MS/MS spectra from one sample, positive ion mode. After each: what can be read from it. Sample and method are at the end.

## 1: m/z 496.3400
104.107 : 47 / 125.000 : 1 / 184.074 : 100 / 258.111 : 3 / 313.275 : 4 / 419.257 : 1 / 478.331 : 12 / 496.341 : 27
LPC 16:0, C24H50NO7P, [M+H]+; lysophosphatidylcholine by its class-specific fragments. Observed at 7.6 min.
Peak formulas, by exact mass: 496.341: C24H51NO7P+ (precursor) | 478.331: C24H49NO6P+ (H2O lost) | 184.074: C5H15NO4P+ | 104.107: C5H14NO+

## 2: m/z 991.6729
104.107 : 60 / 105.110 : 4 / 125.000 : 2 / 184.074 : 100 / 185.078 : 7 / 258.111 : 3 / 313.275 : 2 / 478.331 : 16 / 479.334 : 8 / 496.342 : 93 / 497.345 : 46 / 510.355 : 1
Ion formula C48H101N2O14P2+; adduct and structure open. Observed at 7.5 min.
Peak formulas, by exact mass: 184.074: C5H15NO4P+ | 104.107: C5H14NO+

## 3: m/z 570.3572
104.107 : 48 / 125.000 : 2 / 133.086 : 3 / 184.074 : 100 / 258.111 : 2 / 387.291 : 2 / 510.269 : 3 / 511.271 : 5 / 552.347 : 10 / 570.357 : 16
Level 3: LPC 22:5 | C30H52NO7P | [M+H]+. Double-bond position and branching are not determined. Observed at 7.3 min.
Peak formulas, by exact mass: 570.357: C30H53NO7P+ (precursor) | 552.347: C30H51NO6P+ (H2O lost) | 184.074: C5H15NO4P+ | 104.107: C5H14NO+

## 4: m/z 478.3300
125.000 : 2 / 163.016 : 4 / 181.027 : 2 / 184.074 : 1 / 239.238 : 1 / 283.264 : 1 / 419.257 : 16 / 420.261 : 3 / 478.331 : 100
Ion formula C24H49NO6P+; adduct and structure open. Likely class: Glycerophospholipids. Observed at 7.5 min.
Peak formulas, by exact mass: 478.331: C24H49NO6P+ (precursor) | 419.257: C21H40O6P+ (C3H9N lost) | 184.074: C5H15NO4P+ | 181.027: C5H10O5P+ | 163.016: C5H8O4P+ | 125.000: C2H6O4P+

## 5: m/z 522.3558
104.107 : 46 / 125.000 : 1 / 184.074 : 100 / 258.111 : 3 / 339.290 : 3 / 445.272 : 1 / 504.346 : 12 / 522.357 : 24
Fragments are those of a lysophosphatidylcholine. Mass fits LPC 18:1, C26H52NO7P, as [M+H]+. Double-bond position and branching are not determined. Observed at 8.0 min.
Peak formulas, by exact mass: 522.357: C26H53NO7P+ (precursor) | 504.346: C26H51NO6P+ (H2O lost) | 184.074: C5H15NO4P+ | 104.107: C5H14NO+

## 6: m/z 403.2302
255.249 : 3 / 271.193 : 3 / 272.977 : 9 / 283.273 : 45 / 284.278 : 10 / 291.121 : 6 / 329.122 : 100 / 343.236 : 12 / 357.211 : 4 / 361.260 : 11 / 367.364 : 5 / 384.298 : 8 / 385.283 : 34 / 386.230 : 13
Not annotated. Observed at 7.2 min.

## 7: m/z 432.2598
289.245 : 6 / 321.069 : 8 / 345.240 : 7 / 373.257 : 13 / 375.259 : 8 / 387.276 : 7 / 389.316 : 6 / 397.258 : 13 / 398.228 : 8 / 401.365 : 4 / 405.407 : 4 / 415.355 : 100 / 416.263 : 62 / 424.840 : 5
Unknown. Observed at 8.7 min.

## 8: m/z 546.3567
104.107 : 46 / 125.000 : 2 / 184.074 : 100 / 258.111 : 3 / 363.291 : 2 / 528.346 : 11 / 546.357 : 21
[M+H]+ of LPC 20:3, C28H52NO7P (rule-based lipid annotation). The chain is known only by its carbons and double bonds. Observed at 7.2 min.
Peak formulas, by exact mass: 546.357: C28H53NO7P+ (precursor) | 528.346: C28H51NO6P+ (H2O lost) | 184.074: C5H15NO4P+ | 104.107: C5H14NO+

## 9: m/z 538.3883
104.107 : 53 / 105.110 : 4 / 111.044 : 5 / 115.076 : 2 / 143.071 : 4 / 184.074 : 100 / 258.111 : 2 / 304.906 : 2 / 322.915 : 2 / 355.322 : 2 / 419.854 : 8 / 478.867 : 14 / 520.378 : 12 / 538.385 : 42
LPC 19:0, C27H56NO7P, [M+H]+; lysophosphatidylcholine by its class-specific fragments. Observed at 10.2 min.
Peak formulas, by exact mass: 538.385: C27H57NO7P+ (precursor) | 520.378: C27H55NO6P+ (H2O lost) | 184.074: C5H15NO4P+ | 143.071: C7H11O3+ | 111.044: C6H7O2+ | 104.107: C5H14NO+

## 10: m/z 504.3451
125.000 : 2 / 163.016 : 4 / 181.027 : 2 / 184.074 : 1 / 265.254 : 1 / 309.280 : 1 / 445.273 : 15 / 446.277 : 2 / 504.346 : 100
Ion formula C26H51NO6P+; adduct and structure open. Likely class: Glycerophospholipids. Observed at 7.8 min.
Peak formulas, by exact mass: 504.346: C26H51NO6P+ (precursor) | 445.273: C23H42O6P+ (C3H9N lost) | 265.254: C18H33O+ | 184.074: C5H15NO4P+ | 181.027: C5H10O5P+ | 163.016: C5H8O4P+ | 125.000: C2H6O4P+

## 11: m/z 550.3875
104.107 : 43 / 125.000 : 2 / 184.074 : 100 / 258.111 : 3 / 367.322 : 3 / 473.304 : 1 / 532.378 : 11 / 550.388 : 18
lysophosphatidylcholine; LPC 20:1; C28H56NO7P; [M+H]+. Observed at 9.3 min.
Peak formulas, by exact mass: 550.388: C28H57NO7P+ (precursor) | 532.378: C28H55NO6P+ (H2O lost) | 184.074: C5H15NO4P+ | 104.107: C5H14NO+

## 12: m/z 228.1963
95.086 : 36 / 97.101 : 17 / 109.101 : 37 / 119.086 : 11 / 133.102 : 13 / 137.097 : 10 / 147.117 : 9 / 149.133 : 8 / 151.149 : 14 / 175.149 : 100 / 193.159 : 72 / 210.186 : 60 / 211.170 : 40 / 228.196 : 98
Ion formula C13H26NO2+; adduct and structure open. Likely class: Fatty Acyls. Observed at 9.8 min.
Peak formulas, by exact mass: 228.196: C13H26NO2+ (precursor) | 211.170: C13H23O2+ (NH3 lost) | 210.186: C13H24NO+ (H2O lost) | 193.159: C13H21O+ (H2O + NH3 lost) | 175.149: C13H19+ (2 H2O + NH3 lost) | 151.149: C11H19+ (C2H7NO2 lost) | 149.133: C11H17+ (C2H9NO2 lost) | 147.117: C11H15+ (C2H11NO2 lost) | 133.102: C10H13+ (C3H13NO2 lost) | 119.086: C9H11+ | 109.101: C8H13+ | 97.101: C7H13+ | 95.086: C7H11+

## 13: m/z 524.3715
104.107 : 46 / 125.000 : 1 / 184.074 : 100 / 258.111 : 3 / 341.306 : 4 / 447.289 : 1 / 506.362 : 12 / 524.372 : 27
Level 3: LPC 18:0 | C26H54NO7P | [M+H]+. Observed at 9.2 min.
Peak formulas, by exact mass: 524.372: C26H55NO7P+ (precursor) | 506.362: C26H53NO6P+ (H2O lost) | 184.074: C5H15NO4P+ | 104.107: C5H14NO+

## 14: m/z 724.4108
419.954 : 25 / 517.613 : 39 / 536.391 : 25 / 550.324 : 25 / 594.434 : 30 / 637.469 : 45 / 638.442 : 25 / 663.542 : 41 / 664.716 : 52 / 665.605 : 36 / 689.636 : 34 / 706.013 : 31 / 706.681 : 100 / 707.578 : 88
Not annotated. Observed at 8.0 min.

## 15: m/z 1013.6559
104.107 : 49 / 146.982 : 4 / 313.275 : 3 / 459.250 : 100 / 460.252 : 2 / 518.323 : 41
Ion formula C48H100N2NaO14P2+; adduct and structure open. Likely class: Glycerophospholipids. Observed at 7.6 min.
Peak formulas, by exact mass: 104.107: C5H14NO+

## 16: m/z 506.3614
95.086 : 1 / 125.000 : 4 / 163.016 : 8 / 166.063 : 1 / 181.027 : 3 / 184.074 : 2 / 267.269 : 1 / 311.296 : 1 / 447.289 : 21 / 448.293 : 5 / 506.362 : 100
LPC O-18:2, C26H52NO6P, [M+H]+ (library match). Compound class: ether lysophosphatidylcholine. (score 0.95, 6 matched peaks). Observed at 9.1 min.
Peak formulas, by exact mass: 506.362: C26H53NO6P+ (precursor) | 447.289: C23H44O6P+ (C3H9N lost) | 184.074: C5H15NO4P+ | 181.027: C5H10O5P+ | 163.016: C5H8O4P+ | 125.000: C2H6O4P+

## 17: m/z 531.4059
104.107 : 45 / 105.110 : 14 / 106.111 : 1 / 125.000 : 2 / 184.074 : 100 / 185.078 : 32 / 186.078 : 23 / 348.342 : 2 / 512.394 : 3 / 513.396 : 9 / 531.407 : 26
Unassigned. Observed at 7.8 min.

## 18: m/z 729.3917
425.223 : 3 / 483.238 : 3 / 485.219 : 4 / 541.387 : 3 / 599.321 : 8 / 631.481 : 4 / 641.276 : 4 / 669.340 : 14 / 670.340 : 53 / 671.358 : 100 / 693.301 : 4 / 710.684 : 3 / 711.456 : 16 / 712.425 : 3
Not annotated. Observed at 8.3 min.

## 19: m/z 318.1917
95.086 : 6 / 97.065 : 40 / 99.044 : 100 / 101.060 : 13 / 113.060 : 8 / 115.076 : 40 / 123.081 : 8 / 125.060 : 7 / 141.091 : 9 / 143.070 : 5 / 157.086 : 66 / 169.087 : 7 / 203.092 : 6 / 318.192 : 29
C15H28NO6+; most likely C15H24O6 as [M+NH4]+. No structure assigned. Observed at 9.7 min.
Peak formulas, by exact mass: 318.192: C15H28NO6+ (precursor) | 203.092: C9H15O5+ | 169.087: C9H13O3+ | 157.086: C8H13O3+ | 143.070: C7H11O3+ | 141.091: C8H13O2+ | 125.060: C7H9O2+ | 123.081: C8H11O+ | 115.076: C6H11O2+ | 113.060: C6H9O2+ | 101.060: C5H9O2+ | 99.044: C5H7O2+ | 97.065: C6H9O+ | 95.086: C7H11+

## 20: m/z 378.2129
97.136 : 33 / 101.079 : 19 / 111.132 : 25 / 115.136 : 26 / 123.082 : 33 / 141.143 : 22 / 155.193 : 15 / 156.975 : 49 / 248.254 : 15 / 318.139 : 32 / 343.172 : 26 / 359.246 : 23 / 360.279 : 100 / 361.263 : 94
Not annotated. Observed at 9.3 min.

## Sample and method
Acquired on: LTQ Velos ETD
Method: LC-MS/MS lipidomics positive mode
Run type: pooled QC
Study: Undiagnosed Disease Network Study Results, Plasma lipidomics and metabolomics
